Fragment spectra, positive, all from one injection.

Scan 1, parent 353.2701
>70%: 353.2720 [C21H37O4+ (precursor)] | 30-70%: 109.1015 [C8H13+] 95.0862 [C7H11+] | 10-30%: 279.2328 169.1228 [C10H17O2+] 123.1171 [C9H15+] 121.1019 [C9H13+] 110.9354 90.9772 81.0709 [C6H9+]
Best ion formula, uncertain: C21H37O4+. RT 281 s. Energy setting: 25.

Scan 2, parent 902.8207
>70%: 603.5373 | <10%: 629.5521 605.5491 601.5215 353.8164 265.2537 121.1019 [C9H13+] 109.1019 [C8H13+] 95.0863 [C7H11+] 81.0710 [C6H9+]
[M+NH4]+ of TG 54:3, C57H104O6 (rule-based lipid annotation). RT 281 s. Energy setting: 25.

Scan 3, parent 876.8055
>70%: 577.5210 | 30-70%: 603.5364 | 10-30%: 265.2530 95.0864 [C7H11+] | <10%: 239.2385 135.1176 [C10H15+] 121.1019 [C9H13+] 109.1020 [C8H13+] 83.0863 [C6H11+] 81.0706 [C6H9+]
Lipid: TG 52:2 (C55H102O6, [M+NH4]+). RT 284 s. Energy setting: 25.

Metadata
Species: Mus musculus
Acquired on: Thermo Q Exactive Plus Orbitrap
Genotype: wild type
Material: liver
Time: 16 weeks
Treatment: normal diet
Method: positive mode, reversed phase C18
Run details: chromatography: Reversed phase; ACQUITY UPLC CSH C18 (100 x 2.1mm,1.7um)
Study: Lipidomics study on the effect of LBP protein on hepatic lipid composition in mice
